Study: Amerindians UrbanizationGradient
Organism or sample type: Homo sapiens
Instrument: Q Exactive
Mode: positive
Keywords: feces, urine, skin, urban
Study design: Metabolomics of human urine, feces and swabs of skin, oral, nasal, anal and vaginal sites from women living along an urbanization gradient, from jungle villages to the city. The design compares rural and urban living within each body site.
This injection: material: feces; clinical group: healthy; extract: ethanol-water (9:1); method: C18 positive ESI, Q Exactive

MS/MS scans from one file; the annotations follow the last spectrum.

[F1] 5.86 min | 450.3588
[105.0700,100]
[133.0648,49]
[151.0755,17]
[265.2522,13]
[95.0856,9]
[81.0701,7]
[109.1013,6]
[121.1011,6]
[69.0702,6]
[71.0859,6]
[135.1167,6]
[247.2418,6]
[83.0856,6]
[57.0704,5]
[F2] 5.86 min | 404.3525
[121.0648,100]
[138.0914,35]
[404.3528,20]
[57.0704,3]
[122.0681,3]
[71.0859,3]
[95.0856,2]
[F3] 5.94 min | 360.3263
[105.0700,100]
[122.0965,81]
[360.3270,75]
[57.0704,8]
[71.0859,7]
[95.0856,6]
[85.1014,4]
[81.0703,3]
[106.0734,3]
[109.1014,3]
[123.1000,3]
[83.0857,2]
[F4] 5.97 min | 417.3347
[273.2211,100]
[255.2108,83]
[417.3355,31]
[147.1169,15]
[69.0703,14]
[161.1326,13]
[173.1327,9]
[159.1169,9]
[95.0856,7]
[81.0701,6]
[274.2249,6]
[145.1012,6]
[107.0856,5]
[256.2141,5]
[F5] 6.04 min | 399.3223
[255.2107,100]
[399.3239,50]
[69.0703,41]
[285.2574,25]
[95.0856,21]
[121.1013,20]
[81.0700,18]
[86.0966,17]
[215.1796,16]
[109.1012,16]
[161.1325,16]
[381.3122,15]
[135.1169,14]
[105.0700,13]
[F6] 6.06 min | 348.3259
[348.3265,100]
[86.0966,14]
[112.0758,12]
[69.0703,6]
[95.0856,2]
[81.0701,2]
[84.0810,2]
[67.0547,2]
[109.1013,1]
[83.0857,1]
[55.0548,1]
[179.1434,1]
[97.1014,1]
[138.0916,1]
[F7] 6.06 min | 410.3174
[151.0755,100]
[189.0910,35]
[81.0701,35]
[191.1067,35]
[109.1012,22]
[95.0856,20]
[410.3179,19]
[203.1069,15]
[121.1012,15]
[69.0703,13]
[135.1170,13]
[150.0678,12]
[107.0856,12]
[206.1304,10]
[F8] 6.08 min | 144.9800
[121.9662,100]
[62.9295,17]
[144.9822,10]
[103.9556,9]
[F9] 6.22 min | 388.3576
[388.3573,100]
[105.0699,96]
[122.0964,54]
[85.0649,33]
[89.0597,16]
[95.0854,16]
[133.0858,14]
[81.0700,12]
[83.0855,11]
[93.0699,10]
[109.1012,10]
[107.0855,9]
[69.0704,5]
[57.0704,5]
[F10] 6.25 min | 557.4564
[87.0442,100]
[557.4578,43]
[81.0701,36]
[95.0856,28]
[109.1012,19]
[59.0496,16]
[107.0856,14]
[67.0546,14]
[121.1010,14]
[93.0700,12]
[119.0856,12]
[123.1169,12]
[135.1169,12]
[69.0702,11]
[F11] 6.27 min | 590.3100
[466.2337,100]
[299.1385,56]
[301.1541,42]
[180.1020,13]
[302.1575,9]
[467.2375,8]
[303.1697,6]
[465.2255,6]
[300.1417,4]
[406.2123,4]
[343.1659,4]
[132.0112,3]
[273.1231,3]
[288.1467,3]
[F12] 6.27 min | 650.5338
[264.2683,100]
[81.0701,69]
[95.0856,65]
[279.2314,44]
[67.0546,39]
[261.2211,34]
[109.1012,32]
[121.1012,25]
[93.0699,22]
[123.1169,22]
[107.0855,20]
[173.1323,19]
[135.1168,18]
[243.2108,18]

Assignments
F1 (450.3588): Ion C27H48NO4+, likely [M+NH4]+ of C27H44O4; structure open.
Annotated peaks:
- m/z 265.2522 C18H33O+
- m/z 247.2418 C18H31+
- m/z 151.0755 C9H11O2+
- m/z 135.1167 C10H15+
- m/z 133.0648 C9H9O+
- m/z 109.1013 C8H13+
- m/z 105.0700 C8H9+
- m/z 95.0856 C7H11+
- m/z 83.0856 C6H11+
- m/z 81.0701 C6H9+
- m/z 71.0859 C5H11+
- m/z 69.0702 C5H9+
- m/z 57.0704 C4H9+
F2 (404.3525): Ion C26H46NO2+, likely [M+H]+ of C26H45NO2; structure open. Likely class: Phenols.
Annotated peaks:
- m/z 404.3528 precursor
- m/z 138.0914 C8H12NO+
- m/z 121.0648 C8H9O+
F3 (360.3263): Ion C24H42NO+, likely [M+H]+ of C24H41NO; structure open. Likely class: Fatty Acyls.
Chance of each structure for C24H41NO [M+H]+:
- C16 0 N-Acyl 2-phenylethylamine, CCCCCCCCCCCCCCCC(=O)NCCc1ccccc1 30%
- not listed 70%
Annotated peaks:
- m/z 360.3270 precursor
- m/z 122.0965 C8H12N+
- m/z 105.0700 C8H9+
- m/z 95.0856 C7H11+
- m/z 85.1014 C6H13+
- m/z 71.0859 C5H11+
- m/z 57.0704 C4H9+
F4 (417.3347): Tigogenin, C27H44O3, [M+H]+, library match (level 2). SMILES CC1CCC2(OC1)OC1CC3C4CCC5CC(O)CCC5(C)C4CCC3(C)C1C2C. Compound class: Lipids and lipid-like molecules / Prenol lipids.
Annotated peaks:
- m/z 417.3355 precursor
- m/z 273.2211 C19H29O+
- m/z 255.2108 C19H27+
- m/z 173.1327 C13H17+
- m/z 161.1326 C12H17+
- m/z 159.1169 C12H15+
- m/z 147.1169 C11H15+
- m/z 145.1012 C11H13+
- m/z 107.0856 C8H11+
- m/z 95.0856 C7H11+
- m/z 81.0701 C6H9+
- m/z 69.0703 C5H9+
F5 (399.3223): Formula C22H42N2O4 ([M+H]+), rings plus double bonds: 3. No structure assigned.
Annotated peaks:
- m/z 399.3239 precursor
- m/z 381.3122 C22H41N2O3+
- m/z 285.2574 C21H33+
- m/z 255.2107 C19H27+
- m/z 215.1796 C16H23+
- m/z 161.1325 C12H17+
- m/z 135.1169 C10H15+
- m/z 109.1012 C8H13+
- m/z 105.0700 C8H9+
- m/z 95.0856 C7H11+
- m/z 86.0966 C5H12N+
- m/z 81.0700 C6H9+
- m/z 69.0703 C5H9+
F6 (348.3259): Ion formula C23H42NO+; adduct and structure open. Likely class: Piperidines.
Annotated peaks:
- m/z 348.3265 precursor
- m/z 179.1434 C12H19O+
- m/z 138.0916 C8H12NO+
- m/z 112.0758 C6H10NO+
- m/z 109.1013 C8H13+
- m/z 97.1014 C7H13+
- m/z 95.0856 C7H11+
- m/z 86.0966 C5H12N+
- m/z 84.0810 C5H10N+
- m/z 83.0857 C6H11+
- m/z 81.0701 C6H9+
- m/z 69.0703 C5H9+
- m/z 67.0547 C5H7+
- m/z 55.0548 C4H7+
F7 (410.3174): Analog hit: delta-Tocotrienol | CC(C)=CCCC(C)=CCCC(C)=CCCC1(C)CCc2cc(O)cc(C)c2O1 | [M]+ | delta +14.0157 | +CH2. (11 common, 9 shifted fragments) Ion formula C28H42O2+. Probably one more CH2 (methylated form or homolog); the site is not known. Treat the relationship as a lead only.
Annotated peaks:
- m/z 410.3179 precursor
- m/z 206.1304 C13H18O2+•
- m/z 203.1069 C13H15O2+
- m/z 191.1067 C12H15O2+
- m/z 189.0910 C12H13O2+
- m/z 151.0755 C9H11O2+
- m/z 135.1170 C10H15+
- m/z 109.1012 C8H13+
- m/z 107.0856 C8H11+
- m/z 95.0856 C7H11+
- m/z 81.0701 C6H9+
- m/z 69.0703 C5H9+
F8 (144.9800): Unknown.
F9 (388.3576): Level 3: C26H45NO | [M+H]+ | CCCCCCCCCCCCCCCCCC(=O)NCCc1ccccc1 or isomer Branching and double-bond position are not determined by this spectrum.
Annotated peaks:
- m/z 388.3573 precursor
- m/z 122.0964 C8H12N+
- m/z 109.1012 C8H13+
- m/z 105.0699 C8H9+
- m/z 95.0854 C7H11+
- m/z 83.0855 C6H11+
- m/z 81.0700 C6H9+
- m/z 69.0704 C5H9+
- m/z 57.0704 C4H9+
F10 (557.4564): Tentative composition C36H61O4+.
Annotated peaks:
- m/z 557.4578 precursor
- m/z 135.1169 C10H15+
- m/z 123.1169 C9H15+
- m/z 119.0856 C9H11+
- m/z 109.1012 C8H13+
- m/z 107.0856 C8H11+
- m/z 95.0856 C7H11+
- m/z 93.0700 C7H9+
- m/z 87.0442 C4H7O2+
- m/z 81.0701 C6H9+
- m/z 69.0702 C5H9+
- m/z 67.0546 C5H7+
- m/z 59.0496 C3H7O+
F11 (590.3100): Unassigned.
F12 (650.5338): Ion formula C37H73NNaO6+; adduct and structure open. This ion alone may not settle the call.
Annotated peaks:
- m/z 279.2314 C18H31O2+
- m/z 264.2683 C18H34N+
- m/z 261.2211 C18H29O+
- m/z 243.2108 C18H27+
- m/z 173.1323 C13H17+
- m/z 135.1168 C10H15+
- m/z 123.1169 C9H15+
- m/z 109.1012 C8H13+
- m/z 107.0855 C8H11+
- m/z 95.0856 C7H11+
- m/z 93.0699 C7H9+
- m/z 81.0701 C6H9+
- m/z 67.0546 C5H7+
